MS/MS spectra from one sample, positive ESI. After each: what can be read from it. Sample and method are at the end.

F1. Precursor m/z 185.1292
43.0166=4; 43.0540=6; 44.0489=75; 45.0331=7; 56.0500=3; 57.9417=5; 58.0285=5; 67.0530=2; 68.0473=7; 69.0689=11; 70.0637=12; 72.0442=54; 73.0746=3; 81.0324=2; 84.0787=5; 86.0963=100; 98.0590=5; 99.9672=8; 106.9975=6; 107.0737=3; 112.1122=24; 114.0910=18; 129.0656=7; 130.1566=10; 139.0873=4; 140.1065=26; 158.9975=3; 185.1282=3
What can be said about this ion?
Composition C9H17N2O2+; not identified further. Confidence 1.00. It comes off at 2.5 min.
Peak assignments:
- m/z 43.0166 C2H3O+
- m/z 43.0540 C3H7+
- m/z 44.0489 C2H6N+
- m/z 45.0331 C2H5O+
- m/z 58.0285 C2H4NO+
- m/z 69.0689 C5H9+
- m/z 70.0637 C4H8N+
- m/z 72.0442 C3H6NO+
- m/z 86.0963 C5H12N+ (C4H5NO2 lost)
- m/z 98.0590 C5H8NO+ (C4H9NO lost)
- m/z 112.1122 C7H14N+ (C2H3NO2 lost)
- m/z 114.0910 C6H12NO+ (C3H5NO lost)
- m/z 129.0656 C5H9N2O2+ (C4H8 lost)
- m/z 139.0873 C7H11N2O+ (C2H6O lost)
- m/z 140.1065 C8H14NO+ (CH3NO lost)
- m/z 185.1282 C9H17N2O2+ (precursor)

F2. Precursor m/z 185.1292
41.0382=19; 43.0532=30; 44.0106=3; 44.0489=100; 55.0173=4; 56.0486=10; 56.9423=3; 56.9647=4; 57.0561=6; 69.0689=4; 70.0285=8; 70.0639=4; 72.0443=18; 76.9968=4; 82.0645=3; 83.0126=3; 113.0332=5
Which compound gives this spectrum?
Likely formula C9H16N2O2 ([M+H]+, ion C9H17N2O2+). Confidence 0.97. It comes off at 2.5 min.
Peak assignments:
- m/z 41.0382 C3H5+
- m/z 43.0532 C3H7+
- m/z 44.0489 C2H6N+
- m/z 55.0173 C3H3O+
- m/z 56.0486 C3H6N+
- m/z 69.0689 C5H9+
- m/z 70.0285 C3H4NO+
- m/z 70.0639 C4H8N+
- m/z 72.0443 C3H6NO+
- m/z 113.0332 C4H5N2O2+ (C5H12 lost)

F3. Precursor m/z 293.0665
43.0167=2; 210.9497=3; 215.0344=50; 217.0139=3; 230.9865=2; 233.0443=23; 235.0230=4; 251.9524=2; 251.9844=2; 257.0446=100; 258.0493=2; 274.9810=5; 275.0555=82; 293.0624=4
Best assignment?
Likely formula C14H12O7 ([M+H]+, ion C14H13O7+). Confidence 0.98. It comes off at 2.5 min.
Peak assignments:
- m/z 215.0344 C12H7O4+ (C2H6O3 lost)
- m/z 233.0443 C12H9O5+ (C2H4O2 lost)
- m/z 235.0230 C11H7O6+ (C3H6O lost)
- m/z 257.0446 C14H9O5+ (2 H2O lost)
- m/z 275.0555 C14H11O6+ (H2O lost)
- m/z 293.0624 C14H13O7+ (precursor)
Candidates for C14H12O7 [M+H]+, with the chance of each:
- CC(=O)CC(O)c1coc2cc(O)cc(C(=O)O)c2c1=O: 0.17
- something else: 0.83

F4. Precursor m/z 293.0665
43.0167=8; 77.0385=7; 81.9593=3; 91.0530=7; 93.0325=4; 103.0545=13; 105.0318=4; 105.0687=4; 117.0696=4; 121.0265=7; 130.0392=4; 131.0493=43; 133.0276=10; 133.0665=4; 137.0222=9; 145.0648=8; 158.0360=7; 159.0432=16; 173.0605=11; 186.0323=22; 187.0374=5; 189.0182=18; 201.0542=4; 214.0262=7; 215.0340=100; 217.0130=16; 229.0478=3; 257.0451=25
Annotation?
Likely formula C14H12O7 ([M+H]+, ion C14H13O7+). Confidence 0.95. It comes off at 2.5 min.
Peak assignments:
- m/z 43.0167 C2H3O+
- m/z 77.0385 C6H5+
- m/z 91.0530 C7H7+
- m/z 93.0325 C6H5O+
- m/z 103.0545 C8H7+
- m/z 117.0696 C9H9+
- m/z 131.0493 C9H7O+
- m/z 133.0276 C8H5O2+
- m/z 137.0222 C7H5O3+
- m/z 145.0648 C10H9O+
- m/z 159.0432 C10H7O2+
- m/z 201.0542 C12H9O3+ (C2H4O4 lost)
- m/z 215.0340 C12H7O4+ (C2H6O3 lost)
- m/z 257.0451 C14H9O5+ (2 H2O lost)
Candidates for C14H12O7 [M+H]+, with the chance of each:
- CC(=O)CC(O)c1coc2cc(O)cc(C(=O)O)c2c1=O: 0.23
- 3,4,5-triacetylphthalic acid, CC(=O)c1cc(C(=O)O)c(C(=O)O)c(C(C)=O)c1C(C)=O: 0.03
- something else: 0.74

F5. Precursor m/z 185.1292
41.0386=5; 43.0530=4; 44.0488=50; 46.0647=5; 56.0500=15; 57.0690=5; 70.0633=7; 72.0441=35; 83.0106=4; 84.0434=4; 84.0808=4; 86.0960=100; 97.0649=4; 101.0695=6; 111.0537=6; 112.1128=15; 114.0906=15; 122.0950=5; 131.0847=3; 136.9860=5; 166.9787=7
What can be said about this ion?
Composition C9H17N2O2+; not identified further. Confidence 1.00. It comes off at 2.5 min.
Peak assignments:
- m/z 41.0386 C3H5+
- m/z 43.0530 C3H7+
- m/z 44.0488 C2H6N+
- m/z 46.0647 C2H8N+
- m/z 56.0500 C3H6N+
- m/z 57.0690 C4H9+
- m/z 72.0441 C3H6NO+
- m/z 84.0434 C4H6NO+
- m/z 86.0960 C5H12N+ (C4H5NO2 lost)
- m/z 97.0649 C6H9O+ (C3H8N2O lost)
- m/z 101.0695 C4H9N2O+ (C5H8O lost)
- m/z 111.0537 C5H7N2O+ (C4H10O lost)
- m/z 112.1128 C7H14N+ (C2H3NO2 lost)
- m/z 114.0906 C6H12NO+ (C3H5NO lost)
- m/z 122.0950 C8H12N+ (CH5NO2 lost)

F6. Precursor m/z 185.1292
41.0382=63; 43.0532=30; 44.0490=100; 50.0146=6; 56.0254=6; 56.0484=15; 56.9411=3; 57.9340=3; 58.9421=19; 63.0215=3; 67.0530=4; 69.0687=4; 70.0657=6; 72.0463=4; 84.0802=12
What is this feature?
Likely formula C9H16N2O2 ([M+H]+, ion C9H17N2O2+). Confidence 0.96. It comes off at 2.5 min.
Peak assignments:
- m/z 41.0382 C3H5+
- m/z 43.0532 C3H7+
- m/z 44.0490 C2H6N+
- m/z 56.0484 C3H6N+
- m/z 67.0530 C5H7+
- m/z 70.0657 C4H8N+
- m/z 84.0802 C5H10N+

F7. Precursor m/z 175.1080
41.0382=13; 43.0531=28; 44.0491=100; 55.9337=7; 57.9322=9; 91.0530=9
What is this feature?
Likely formula C7H14N2O3 ([M+H]+, ion C7H15N2O3+). Confidence 0.97. It comes off at 2.5 min.
Peak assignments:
- m/z 41.0382 C3H5+
- m/z 43.0531 C3H7+
- m/z 44.0491 C2H6N+
Candidates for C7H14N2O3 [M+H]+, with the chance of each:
- CC(C)CC(NC(N)=O)C(=O)O: 0.12
- carbamoyl (2S)-2-amino-4-methylpentanoate, CC(C)CC(N)C(=O)OC(N)=O: 0.06
- something else: 0.82

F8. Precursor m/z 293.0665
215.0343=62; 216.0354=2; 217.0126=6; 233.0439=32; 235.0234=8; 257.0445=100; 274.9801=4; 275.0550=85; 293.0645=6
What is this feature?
Likely formula C14H12O7 ([M+H]+, ion C14H13O7+). Confidence 0.99. It comes off at 2.5 min.
Peak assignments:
- m/z 215.0343 C12H7O4+ (C2H6O3 lost)
- m/z 233.0439 C12H9O5+ (C2H4O2 lost)
- m/z 235.0234 C11H7O6+ (C3H6O lost)
- m/z 257.0445 C14H9O5+ (2 H2O lost)
- m/z 275.0550 C14H11O6+ (H2O lost)
- m/z 293.0645 C14H13O7+ (precursor)
Candidates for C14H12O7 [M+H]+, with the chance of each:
- CC(=O)CC(O)c1coc2cc(O)cc(C(=O)O)c2c1=O: 0.17
- something else: 0.83

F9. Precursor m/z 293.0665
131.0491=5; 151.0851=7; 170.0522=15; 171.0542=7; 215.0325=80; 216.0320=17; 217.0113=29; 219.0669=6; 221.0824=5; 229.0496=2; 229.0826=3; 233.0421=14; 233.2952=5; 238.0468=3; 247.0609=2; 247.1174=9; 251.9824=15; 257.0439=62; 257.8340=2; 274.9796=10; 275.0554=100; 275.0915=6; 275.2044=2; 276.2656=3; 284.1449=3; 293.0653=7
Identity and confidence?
Likely formula C14H12O7 ([M+H]+, ion C14H13O7+). Confidence 0.94. It comes off at 2.6 min.
Peak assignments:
- m/z 131.0491 C9H7O+
- m/z 215.0325 C12H7O4+ (C2H6O3 lost)
- m/z 233.0421 C12H9O5+ (C2H4O2 lost)
- m/z 257.0439 C14H9O5+ (2 H2O lost)
- m/z 275.0554 C14H11O6+ (H2O lost)
- m/z 293.0653 C14H13O7+ (precursor)
Candidates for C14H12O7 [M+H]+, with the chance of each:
- CC(=O)CC(O)c1coc2cc(O)cc(C(=O)O)c2c1=O: 0.16
- something else: 0.84

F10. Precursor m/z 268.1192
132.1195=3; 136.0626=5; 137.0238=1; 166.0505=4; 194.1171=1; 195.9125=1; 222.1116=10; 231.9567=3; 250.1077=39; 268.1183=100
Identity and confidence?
Likely formula C13H17NO5 ([M+H]+, ion C13H18NO5+). Confidence 0.94. It comes off at 2.6 min.
Peak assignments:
- m/z 166.0505 C8H8NO3+
- m/z 222.1116 C12H16NO3+ (CH2O2 lost)
- m/z 250.1077 C13H16NO4+ (H2O lost)
- m/z 268.1183 C13H18NO5+ (precursor)

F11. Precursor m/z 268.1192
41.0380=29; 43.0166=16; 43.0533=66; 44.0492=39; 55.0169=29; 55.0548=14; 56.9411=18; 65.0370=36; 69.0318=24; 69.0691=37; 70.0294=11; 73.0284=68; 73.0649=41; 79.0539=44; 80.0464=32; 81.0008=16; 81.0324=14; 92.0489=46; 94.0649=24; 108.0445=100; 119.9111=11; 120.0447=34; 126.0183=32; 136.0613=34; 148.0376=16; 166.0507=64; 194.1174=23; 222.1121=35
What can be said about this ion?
Likely formula C13H17NO5 ([M+H]+, ion C13H18NO5+). Confidence 0.91. It comes off at 2.6 min.
Peak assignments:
- m/z 41.0380 C3H5+
- m/z 43.0166 C2H3O+
- m/z 43.0533 C3H7+
- m/z 44.0492 C2H6N+
- m/z 55.0169 C3H3O+
- m/z 55.0548 C4H7+
- m/z 69.0691 C5H9+
- m/z 70.0294 C3H4NO+
- m/z 73.0284 C3H5O2+
- m/z 73.0649 C4H9O+
- m/z 79.0539 C6H7+
- m/z 81.0324 C5H5O+
- m/z 92.0489 C6H6N+
- m/z 94.0649 C6H8N+
- m/z 108.0445 C6H6NO+
- m/z 120.0447 C7H6NO+
- m/z 126.0183 C5H4NO3+
- m/z 148.0376 C8H6NO2+
- m/z 194.1174 C11H16NO2+ (C2H2O3 lost)
- m/z 222.1121 C12H16NO3+ (CH2O2 lost)

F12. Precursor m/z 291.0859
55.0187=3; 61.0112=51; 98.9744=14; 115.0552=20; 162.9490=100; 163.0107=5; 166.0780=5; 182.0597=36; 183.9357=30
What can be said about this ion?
Unassigned. It comes off at 2.6 min.

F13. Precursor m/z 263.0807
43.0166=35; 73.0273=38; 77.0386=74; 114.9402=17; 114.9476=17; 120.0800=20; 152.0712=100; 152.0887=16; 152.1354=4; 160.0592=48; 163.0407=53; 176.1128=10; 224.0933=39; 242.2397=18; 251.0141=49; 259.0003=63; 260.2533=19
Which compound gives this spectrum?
Likely formula C14H12N2O2 ([M+Na]+, ion C14H12N2NaO2+). Another ion of the same compound would help confirm this. Confidence 0.91. It comes off at 2.7 min.
Peak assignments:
- m/z 43.0166 C2H3O+
- m/z 73.0273 C3H5O2+
- m/z 77.0386 C6H5+
- m/z 120.0800 C8H10N+
- m/z 152.0712 C8H10NO2+

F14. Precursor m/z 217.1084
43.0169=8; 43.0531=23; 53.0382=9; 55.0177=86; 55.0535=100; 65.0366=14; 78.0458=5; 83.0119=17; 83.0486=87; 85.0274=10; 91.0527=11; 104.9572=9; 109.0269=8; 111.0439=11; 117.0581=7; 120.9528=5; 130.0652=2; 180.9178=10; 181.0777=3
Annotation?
Likely formula C10H16O5 ([M+H]+, ion C10H17O5+). Confidence 0.92. It comes off at 2.8 min.
Peak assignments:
- m/z 43.0169 C2H3O+
- m/z 43.0531 C3H7+
- m/z 53.0382 C4H5+
- m/z 55.0177 C3H3O+
- m/z 55.0535 C4H7+
- m/z 83.0119 C4H3O2+
- m/z 83.0486 C5H7O+
- m/z 85.0274 C4H5O2+
- m/z 91.0527 C7H7+
- m/z 109.0269 C6H5O2+
- m/z 111.0439 C6H7O2+

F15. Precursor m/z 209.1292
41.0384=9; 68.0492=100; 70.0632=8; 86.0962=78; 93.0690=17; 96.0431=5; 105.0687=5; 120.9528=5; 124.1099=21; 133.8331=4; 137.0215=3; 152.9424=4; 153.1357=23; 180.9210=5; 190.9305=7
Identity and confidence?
Composition C11H17N2O2+; not identified further. Confidence 1.00. It comes off at 2.8 min.
Peak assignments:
- m/z 41.0384 C3H5+
- m/z 68.0492 C4H6N+
- m/z 86.0962 C5H12N+
- m/z 93.0690 C7H9+
- m/z 96.0431 C5H6NO+
- m/z 105.0687 C8H9+

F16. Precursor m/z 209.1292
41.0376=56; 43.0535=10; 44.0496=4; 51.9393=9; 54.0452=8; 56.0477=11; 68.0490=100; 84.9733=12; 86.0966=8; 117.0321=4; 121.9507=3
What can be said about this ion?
Composition C11H17N2O2+; not identified further. Confidence 0.99. It comes off at 2.8 min.
Peak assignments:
- m/z 41.0376 C3H5+
- m/z 43.0535 C3H7+
- m/z 68.0490 C4H6N+
- m/z 86.0966 C5H12N+
- m/z 117.0321 C8H5O+ (C3H12N2O lost)

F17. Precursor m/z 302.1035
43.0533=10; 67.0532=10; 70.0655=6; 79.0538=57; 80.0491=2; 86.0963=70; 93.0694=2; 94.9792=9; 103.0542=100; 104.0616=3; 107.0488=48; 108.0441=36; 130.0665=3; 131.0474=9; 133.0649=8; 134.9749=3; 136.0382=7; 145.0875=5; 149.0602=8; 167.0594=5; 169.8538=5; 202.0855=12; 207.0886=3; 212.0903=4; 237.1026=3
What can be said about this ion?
Tentative composition C16H16NO5+. Confidence 0.73. It comes off at 2.8 min.
Peak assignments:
- m/z 43.0533 C3H7+
- m/z 67.0532 C5H7+
- m/z 70.0655 C4H8N+
- m/z 79.0538 C6H7+
- m/z 103.0542 C8H7+
- m/z 107.0488 C7H7O+
- m/z 108.0441 C6H6NO+
- m/z 133.0649 C9H9O+
- m/z 136.0382 C7H6NO2+
- m/z 149.0602 C9H9O2+
- m/z 202.0855 C12H12NO2+

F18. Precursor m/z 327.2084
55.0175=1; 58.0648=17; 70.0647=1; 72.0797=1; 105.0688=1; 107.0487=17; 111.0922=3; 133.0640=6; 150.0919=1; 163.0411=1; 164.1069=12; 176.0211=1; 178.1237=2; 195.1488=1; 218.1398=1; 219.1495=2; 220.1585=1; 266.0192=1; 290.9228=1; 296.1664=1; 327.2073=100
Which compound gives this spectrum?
Composition C20H27N2O2+; not identified further. Confidence 1.00. It comes off at 2.9 min.
Peak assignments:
- m/z 55.0175 C3H3O+
- m/z 58.0648 C3H8N+
- m/z 72.0797 C4H10N+
- m/z 105.0688 C8H9+
- m/z 107.0487 C7H7O+
- m/z 111.0922 C6H11N2+
- m/z 133.0640 C9H9O+
- m/z 150.0919 C9H12NO+
- m/z 164.1069 C10H14NO+
- m/z 195.1488 C11H19N2O+
- m/z 219.1495 C13H19N2O+
- m/z 327.2073 C20H27N2O2+ (precursor)

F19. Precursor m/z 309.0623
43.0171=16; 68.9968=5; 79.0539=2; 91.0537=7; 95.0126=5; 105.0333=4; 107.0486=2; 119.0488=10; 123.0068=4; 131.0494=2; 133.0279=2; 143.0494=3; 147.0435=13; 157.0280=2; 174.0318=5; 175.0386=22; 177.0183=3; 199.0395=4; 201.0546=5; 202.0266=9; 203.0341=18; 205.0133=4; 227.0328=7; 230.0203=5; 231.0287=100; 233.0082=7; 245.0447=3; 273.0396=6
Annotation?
Likely formula C14H12O8 ([M+H]+, ion C14H13O8+). Confidence 0.99. It comes off at 2.9 min.
Peak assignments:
- m/z 43.0171 C2H3O+
- m/z 68.9968 C3HO2+
- m/z 91.0537 C7H7+
- m/z 95.0126 C5H3O2+
- m/z 119.0488 C8H7O+
- m/z 147.0435 C9H7O2+
- m/z 175.0386 C10H7O3+
- m/z 201.0546 C12H9O3+
- m/z 203.0341 C11H7O4+
- m/z 227.0328 C13H7O4+ (CH6O4 lost)
- m/z 231.0287 C12H7O5+ (C2H6O3 lost)
- m/z 273.0396 C14H9O6+ (2 H2O lost)
Candidates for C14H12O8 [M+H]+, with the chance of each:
- CC(=O)CC(O)c1coc2cc(O)c(O)c(C(=O)O)c2c1=O: 0.35
- something else: 0.65

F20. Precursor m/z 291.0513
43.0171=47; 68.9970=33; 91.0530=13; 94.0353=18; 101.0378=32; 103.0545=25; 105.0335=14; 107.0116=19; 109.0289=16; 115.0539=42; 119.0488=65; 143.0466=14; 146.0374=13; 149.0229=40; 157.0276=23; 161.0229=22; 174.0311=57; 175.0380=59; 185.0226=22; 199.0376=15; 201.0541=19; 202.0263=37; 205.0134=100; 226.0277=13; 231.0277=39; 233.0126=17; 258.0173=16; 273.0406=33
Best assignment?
Formula only (level 4): ion C14H11O7+; adduct uncertain. It comes off at 2.9 min.
Peak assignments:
- m/z 43.0171 C2H3O+
- m/z 68.9970 C3HO2+
- m/z 91.0530 C7H7+
- m/z 101.0378 C8H5+
- m/z 103.0545 C8H7+
- m/z 105.0335 C7H5O+
- m/z 109.0289 C6H5O2+
- m/z 115.0539 C9H7+
- m/z 119.0488 C8H7O+
- m/z 149.0229 C8H5O3+
- m/z 161.0229 C9H5O3+
- m/z 174.0311 C10H6O3+•
- m/z 175.0380 C10H7O3+
- m/z 199.0376 C12H7O3+ (C2H4O4 lost)
- m/z 201.0541 C12H9O3+ (C2H2O4 lost)
- m/z 202.0263 C11H6O4+•
- m/z 231.0277 C12H7O5+ (C2H4O2 lost)
- m/z 273.0406 C14H9O6+ (H2O lost)

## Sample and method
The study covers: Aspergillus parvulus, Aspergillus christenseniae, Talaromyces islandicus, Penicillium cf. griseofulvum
Instrument: 6545 Q-TOF LC/MS
Dataset: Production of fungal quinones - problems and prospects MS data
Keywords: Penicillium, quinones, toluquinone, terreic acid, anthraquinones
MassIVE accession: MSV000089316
